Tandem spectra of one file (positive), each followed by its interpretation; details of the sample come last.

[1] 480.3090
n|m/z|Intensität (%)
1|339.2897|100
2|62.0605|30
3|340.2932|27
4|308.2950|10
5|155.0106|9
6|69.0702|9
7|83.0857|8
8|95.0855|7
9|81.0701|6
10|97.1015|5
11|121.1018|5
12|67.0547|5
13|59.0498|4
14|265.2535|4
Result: lysophosphatidylethanolamine; LPE 18:1; C23H46NO7P; [M+H]+. The chain is known only by its carbons and double bonds. Retention time: 319 s.

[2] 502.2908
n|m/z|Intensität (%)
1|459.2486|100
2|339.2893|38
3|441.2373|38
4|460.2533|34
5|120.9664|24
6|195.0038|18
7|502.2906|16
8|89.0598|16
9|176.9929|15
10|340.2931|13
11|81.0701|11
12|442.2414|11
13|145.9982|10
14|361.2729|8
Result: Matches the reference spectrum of LPE 18:1: C23H46NO7P, ion [M+Na]+. Compound class: lysophosphatidylethanolamine. Retention time: 318 s.

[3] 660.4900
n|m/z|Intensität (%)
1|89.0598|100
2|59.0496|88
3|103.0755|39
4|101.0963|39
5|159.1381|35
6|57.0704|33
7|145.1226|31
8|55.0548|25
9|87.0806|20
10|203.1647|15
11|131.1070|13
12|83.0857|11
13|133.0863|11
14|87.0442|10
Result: Likely formula C32H66O12 ([M+NH4]+, ion C32H70NO12+). Class: Organooxygen compounds. Estimated probability 0.98. Retention time: 283 s.

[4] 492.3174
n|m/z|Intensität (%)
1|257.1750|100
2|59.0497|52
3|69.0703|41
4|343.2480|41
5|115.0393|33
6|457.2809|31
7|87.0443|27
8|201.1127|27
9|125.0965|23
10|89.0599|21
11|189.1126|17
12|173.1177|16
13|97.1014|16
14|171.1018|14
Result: Likely formula C24H42O9 ([M+NH4]+, ion C24H46NO9+). Estimated probability 0.94. Retention time: 291 s.

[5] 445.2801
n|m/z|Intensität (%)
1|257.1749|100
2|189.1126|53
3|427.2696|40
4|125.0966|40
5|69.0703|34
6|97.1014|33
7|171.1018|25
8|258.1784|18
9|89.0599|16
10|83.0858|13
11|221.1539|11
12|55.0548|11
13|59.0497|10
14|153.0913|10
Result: Likely formula C23H40O8 ([M+H]+, ion C23H41O8+). Estimated probability 0.96. Retention time: 296 s.
Possible structures for C23H40O8 [M+H]+ (probability): CC(C)(COC(=O)CCCCCCCC(=O)O)COC(=O)CCCCCCCC(=O)O (in silico) (17%) | O=C(O)CCCCCCCC(=O)OCCCCCOC(=O)CCCCCCCC(=O)O (in silico) (3%) | none of these (80%)

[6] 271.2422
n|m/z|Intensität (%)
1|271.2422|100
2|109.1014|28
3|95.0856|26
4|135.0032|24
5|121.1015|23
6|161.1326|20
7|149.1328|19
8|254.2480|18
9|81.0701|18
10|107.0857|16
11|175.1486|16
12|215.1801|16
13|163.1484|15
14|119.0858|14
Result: The ion is C20H31+. Estimated probability 1.00. Retention time: 268 s.

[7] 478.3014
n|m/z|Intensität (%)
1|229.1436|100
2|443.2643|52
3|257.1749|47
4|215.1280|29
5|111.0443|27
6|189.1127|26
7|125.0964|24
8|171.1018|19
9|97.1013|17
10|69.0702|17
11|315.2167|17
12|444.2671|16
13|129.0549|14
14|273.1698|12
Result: Likely formula C23H40O9 ([M+NH4]+, ion C23H44NO9+). Estimated probability 0.96. Retention time: 273 s.

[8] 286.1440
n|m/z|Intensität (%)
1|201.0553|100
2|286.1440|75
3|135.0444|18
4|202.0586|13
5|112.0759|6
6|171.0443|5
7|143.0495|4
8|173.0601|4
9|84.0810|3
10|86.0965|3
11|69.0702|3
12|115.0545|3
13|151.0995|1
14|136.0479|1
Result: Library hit: Piperine; C17H19NO3; [M+H]+; O=C(C=CC=Cc1ccc2c(c1)OCO2)N1CCCCC1. Belongs to Alkaloids and derivatives. Retention time: 277 s.

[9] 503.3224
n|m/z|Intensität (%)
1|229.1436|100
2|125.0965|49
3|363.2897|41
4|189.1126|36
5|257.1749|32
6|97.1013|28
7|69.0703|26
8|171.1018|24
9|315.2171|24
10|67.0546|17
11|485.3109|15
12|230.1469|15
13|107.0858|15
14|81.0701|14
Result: Likely formula C26H46O9 ([M+H]+, ion C26H47O9+). Estimated probability 0.79. Retention time: 306 s.

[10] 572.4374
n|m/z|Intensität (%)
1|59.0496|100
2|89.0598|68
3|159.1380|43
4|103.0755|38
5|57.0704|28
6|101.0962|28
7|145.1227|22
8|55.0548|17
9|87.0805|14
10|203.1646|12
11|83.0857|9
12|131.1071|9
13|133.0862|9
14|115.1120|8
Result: Likely formula C28H58O10 ([M+NH4]+, ion C28H62NO10+). Class: Organooxygen compounds. Estimated probability 0.97. Retention time: 288 s.

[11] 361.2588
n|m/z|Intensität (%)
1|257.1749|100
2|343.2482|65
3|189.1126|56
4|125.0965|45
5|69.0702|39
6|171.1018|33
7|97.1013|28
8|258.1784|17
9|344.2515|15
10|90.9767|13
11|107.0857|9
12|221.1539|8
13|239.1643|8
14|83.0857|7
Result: Likely formula C19H36O6 ([M+H]+, ion C19H37O6+). Class: Fatty Acyls. Estimated probability 0.99. Retention time: 275 s.
Possible structures for C19H36O6 [M+H]+ (probability): CC(C)(CO)COC(=O)CCCCCCCC(=O)OCC(C)(C)CO (in silico) (8%) | bis(5-hydroxypentyl) nonanedioate, O=C(CCCCCCCC(=O)OCCCCCO)OCCCCCO (7%) | none of these (85%)

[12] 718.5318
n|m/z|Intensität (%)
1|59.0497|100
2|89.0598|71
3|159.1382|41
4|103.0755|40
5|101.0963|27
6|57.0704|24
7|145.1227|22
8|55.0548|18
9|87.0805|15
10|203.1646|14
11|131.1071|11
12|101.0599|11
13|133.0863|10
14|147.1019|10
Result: Likely formula C35H72O13 ([M+NH4]+, ion C35H76NO13+). Class: Organooxygen compounds. Estimated probability 0.96. Retention time: 297 s.

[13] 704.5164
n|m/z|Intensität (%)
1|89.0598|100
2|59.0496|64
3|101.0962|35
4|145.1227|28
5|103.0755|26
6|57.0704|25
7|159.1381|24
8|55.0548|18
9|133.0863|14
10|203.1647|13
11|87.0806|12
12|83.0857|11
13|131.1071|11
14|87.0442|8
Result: Likely formula C34H70O13 ([M+NH4]+, ion C34H74NO13+). Class: Organooxygen compounds. Estimated probability 0.95. Retention time: 281 s.

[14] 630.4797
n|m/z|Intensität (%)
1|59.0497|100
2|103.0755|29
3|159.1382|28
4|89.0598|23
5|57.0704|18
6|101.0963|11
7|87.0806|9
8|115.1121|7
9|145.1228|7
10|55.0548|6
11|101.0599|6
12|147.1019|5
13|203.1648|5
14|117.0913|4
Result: Likely formula C31H64O11 ([M+NH4]+, ion C31H68NO11+). Class: Organooxygen compounds. Estimated probability 0.96. Retention time: 304 s.

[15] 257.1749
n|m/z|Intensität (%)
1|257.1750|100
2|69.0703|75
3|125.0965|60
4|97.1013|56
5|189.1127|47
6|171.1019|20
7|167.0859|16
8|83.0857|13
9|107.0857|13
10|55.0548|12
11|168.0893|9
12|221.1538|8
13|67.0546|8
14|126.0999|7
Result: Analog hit: Azelaic acid | O=C(O)CCCCCCCC(=O)O | [M+H]+ | delta +68.0626 | +C5H8. Formula C14H24O4, [M+H]+. The link is tentative. Retention time: 297 s.

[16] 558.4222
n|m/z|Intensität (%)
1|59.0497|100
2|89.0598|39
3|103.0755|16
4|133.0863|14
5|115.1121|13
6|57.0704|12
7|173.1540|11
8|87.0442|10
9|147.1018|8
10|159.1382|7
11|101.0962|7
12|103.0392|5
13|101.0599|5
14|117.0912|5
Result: Likely formula C27H56O10 ([M+NH4]+, ion C27H60NO10+). Class: Organooxygen compounds. Estimated probability 0.95. Retention time: 277 s.
Possible structures for C27H56O10 [M+NH4]+ (probability): CCCCOCC(C)OCC(C)OCC(C)OCC(C)OCC(C)OCCOCCOCCOCCO (in silico) (9%) | CCCCCOCCOCCOCCOCCOCCOCCOCCOCCOCCOCCCC (8%) | none of these (83%)

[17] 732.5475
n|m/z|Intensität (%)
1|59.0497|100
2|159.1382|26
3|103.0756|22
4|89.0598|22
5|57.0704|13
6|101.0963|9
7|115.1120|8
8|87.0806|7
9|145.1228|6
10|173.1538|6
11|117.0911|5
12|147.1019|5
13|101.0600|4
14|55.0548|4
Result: Likely formula C36H74O13 ([M+NH4]+, ion C36H78NO13+). Class: Organooxygen compounds. Estimated probability 0.93. Retention time: 314 s.

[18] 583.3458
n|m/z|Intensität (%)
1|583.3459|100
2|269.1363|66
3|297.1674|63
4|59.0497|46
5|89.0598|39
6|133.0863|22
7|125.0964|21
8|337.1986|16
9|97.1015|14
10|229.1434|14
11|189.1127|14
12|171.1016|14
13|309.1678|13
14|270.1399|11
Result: Likely formula C29H52O10 ([M+Na]+, ion C29H52NaO10+). Estimated probability 0.91. Retention time: 319 s.

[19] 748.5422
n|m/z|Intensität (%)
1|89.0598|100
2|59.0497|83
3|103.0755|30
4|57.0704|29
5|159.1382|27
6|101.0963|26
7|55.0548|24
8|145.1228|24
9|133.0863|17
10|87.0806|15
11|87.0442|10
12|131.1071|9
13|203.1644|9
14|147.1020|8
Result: Likely formula C36H74O14 ([M+NH4]+, ion C36H78NO14+). Class: Organooxygen compounds. Estimated probability 0.94. Retention time: 280 s.

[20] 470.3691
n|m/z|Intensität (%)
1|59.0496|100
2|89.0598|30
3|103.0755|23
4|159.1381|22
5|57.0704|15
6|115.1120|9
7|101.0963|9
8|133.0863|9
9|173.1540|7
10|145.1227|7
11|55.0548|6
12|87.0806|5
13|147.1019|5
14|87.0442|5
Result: Likely formula C23H48O8 ([M+NH4]+, ion C23H52NO8+). Class: Organooxygen compounds. Estimated probability 0.98. Retention time: 277 s.
Possible structures for C23H48O8 [M+NH4]+ (probability): CCCCOCCCOCCOCCOCCOCCOCCOCCOCCCC (in silico) (8%) | CCCCCOCCOCCOCCOCCOCCOCCOCCOCCCC (4%) | none of these (88%)

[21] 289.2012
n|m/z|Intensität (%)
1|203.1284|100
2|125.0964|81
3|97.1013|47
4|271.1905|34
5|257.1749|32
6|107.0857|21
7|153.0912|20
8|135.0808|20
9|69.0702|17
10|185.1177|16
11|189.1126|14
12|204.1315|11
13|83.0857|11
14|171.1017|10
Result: Likely formula C15H28O5 ([M+H]+, ion C15H29O5+). Class: Fatty Acyls. Estimated probability 1.00. Retention time: 274 s.
Possible structures for C15H28O5 [M+H]+ (probability): COC(=O)CCCCCCCC(=O)OCC(C)(C)CO (in silico) (11%) | none of these (89%)

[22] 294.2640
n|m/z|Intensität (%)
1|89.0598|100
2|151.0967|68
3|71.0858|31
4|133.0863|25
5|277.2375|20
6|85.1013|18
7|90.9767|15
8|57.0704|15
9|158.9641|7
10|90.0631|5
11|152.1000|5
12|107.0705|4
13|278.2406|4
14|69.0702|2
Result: Likely formula C15H32O4 ([M+NH4]+, ion C15H36NO4+). Class: Organooxygen compounds. Estimated probability 0.99. Retention time: 301 s.
Possible structures for C15H32O4 [M+NH4]+ (probability): 2-[2-(2-nonoxyethoxy)ethoxy]ethanol, CCCCCCCCCOCCOCCOCCO (49%) | 2-[2-[2-(7-methyloctoxy)ethoxy]ethoxy]ethanol, CC(C)CCCCCCOCCOCCOCCO (4%) | 2-[2-[2-(6-methyloctoxy)ethoxy]ethoxy]ethanol, CCC(C)CCCCCOCCOCCOCCO (4%) | none of these (43%)

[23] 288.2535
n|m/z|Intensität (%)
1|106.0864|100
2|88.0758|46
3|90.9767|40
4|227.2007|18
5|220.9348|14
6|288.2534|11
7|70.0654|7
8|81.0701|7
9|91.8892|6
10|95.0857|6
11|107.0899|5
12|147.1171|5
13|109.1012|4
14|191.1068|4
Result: Lauryl diethanolamide, CCCCCCCCCCCC(=O)N(CCO)CCO or a close isomer (C16H33NO3, [M+H]+). Class: Fatty Acyls. Estimated probability 0.92. Retention time: 286 s.
Possible structures for C16H33NO3 [M+H]+ (probability): Lauryl diethanolamide, CCCCCCCCCCCC(=O)N(CCO)CCO (92%) | none of these (8%)

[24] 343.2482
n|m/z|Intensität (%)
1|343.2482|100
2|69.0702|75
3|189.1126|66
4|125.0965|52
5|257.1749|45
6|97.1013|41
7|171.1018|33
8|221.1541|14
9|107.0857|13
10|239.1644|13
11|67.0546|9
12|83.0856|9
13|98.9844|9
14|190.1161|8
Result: The ion is C19H35O5+. Estimated probability 0.97. Retention time: 275 s.

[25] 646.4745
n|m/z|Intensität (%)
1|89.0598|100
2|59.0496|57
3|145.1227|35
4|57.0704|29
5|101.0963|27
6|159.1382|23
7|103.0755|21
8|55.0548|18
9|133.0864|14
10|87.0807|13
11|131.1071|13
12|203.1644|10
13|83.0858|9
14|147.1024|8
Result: Likely formula C31H64O12 ([M+NH4]+, ion C31H68NO12+). Class: Organooxygen compounds. Estimated probability 1.00. Retention time: 268 s.

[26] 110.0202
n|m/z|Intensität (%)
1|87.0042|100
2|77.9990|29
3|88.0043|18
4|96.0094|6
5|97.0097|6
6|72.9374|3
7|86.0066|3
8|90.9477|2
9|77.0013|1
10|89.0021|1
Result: No annotation. Retention time: 320 s.

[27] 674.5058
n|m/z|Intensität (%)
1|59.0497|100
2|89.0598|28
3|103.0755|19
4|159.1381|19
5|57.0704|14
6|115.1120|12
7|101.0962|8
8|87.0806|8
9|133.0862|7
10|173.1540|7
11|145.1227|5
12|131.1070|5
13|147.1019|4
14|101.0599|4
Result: Likely formula C33H68O12 ([M+NH4]+, ion C33H72NO12+). Class: Organooxygen compounds. Estimated probability 0.92. Retention time: 302 s.

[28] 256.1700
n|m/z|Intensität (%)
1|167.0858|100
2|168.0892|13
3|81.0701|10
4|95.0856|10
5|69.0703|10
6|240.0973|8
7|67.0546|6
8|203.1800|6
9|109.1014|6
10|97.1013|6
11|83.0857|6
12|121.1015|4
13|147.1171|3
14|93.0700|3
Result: The ion is C17H22NO+. Class: Benzene and substituted derivatives. Estimated probability 1.00. Retention time: 284 s.

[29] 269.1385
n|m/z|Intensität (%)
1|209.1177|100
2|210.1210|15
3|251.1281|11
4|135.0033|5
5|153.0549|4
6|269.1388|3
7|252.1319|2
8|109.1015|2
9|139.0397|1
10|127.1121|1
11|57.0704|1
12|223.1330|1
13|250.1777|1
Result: The ion is C14H21O5+. Estimated probability 0.99. Retention time: 271 s.

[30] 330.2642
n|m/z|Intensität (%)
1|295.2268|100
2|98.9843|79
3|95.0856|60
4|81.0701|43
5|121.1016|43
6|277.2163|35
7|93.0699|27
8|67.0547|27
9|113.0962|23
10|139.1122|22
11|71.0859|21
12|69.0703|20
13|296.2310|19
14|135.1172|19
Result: Likely formula C18H32O4 ([M+NH4]+, ion C18H36NO4+). Estimated probability 0.95. Retention time: 305 s.

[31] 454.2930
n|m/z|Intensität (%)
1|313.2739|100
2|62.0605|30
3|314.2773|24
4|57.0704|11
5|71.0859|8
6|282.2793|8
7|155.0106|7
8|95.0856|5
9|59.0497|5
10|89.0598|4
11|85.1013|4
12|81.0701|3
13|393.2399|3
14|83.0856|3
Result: Lipid: LPE 16:0 (C21H44NO7P, [M+H]+). Retention time: 310 s.

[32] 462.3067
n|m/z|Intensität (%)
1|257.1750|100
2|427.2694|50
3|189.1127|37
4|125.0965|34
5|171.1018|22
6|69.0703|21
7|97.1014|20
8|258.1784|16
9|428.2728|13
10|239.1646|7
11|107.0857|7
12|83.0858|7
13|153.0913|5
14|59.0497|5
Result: Likely formula C23H40O8 ([M+NH4]+, ion C23H44NO8+). Estimated probability 0.98. Retention time: 296 s.
Possible structures for C23H40O8 [M+NH4]+ (probability): CC(C)(COC(=O)CCCCCCCC(=O)O)COC(=O)CCCCCCCC(=O)O (in silico) (13%) | O=C(O)CCCCCCCC(=O)OCCCCCOC(=O)CCCCCCCC(=O)O (in silico) (3%) | none of these (84%)

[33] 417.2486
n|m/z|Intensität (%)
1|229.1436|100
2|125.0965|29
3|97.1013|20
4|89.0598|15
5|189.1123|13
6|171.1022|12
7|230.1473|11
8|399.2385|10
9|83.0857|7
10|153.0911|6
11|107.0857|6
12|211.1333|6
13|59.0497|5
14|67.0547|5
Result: Likely formula C21H36O8 ([M+H]+, ion C21H37O8+). Estimated probability 0.96. Retention time: 274 s.
Possible structures for C21H36O8 [M+H]+ (probability): 9-[2-(8-carboxyoctanoyloxy)propoxy]-9-oxononanoic acid, CC(COC(=O)CCCCCCCC(=O)O)OC(=O)CCCCCCCC(=O)O (22%) | O=C(O)CCCCCCCC(=O)OCCCOC(=O)CCCCCCCC(=O)O (in silico) (7%) | none of these (71%)

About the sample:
Sample origin: Homo sapiens
Instrument: Q Exactive
Study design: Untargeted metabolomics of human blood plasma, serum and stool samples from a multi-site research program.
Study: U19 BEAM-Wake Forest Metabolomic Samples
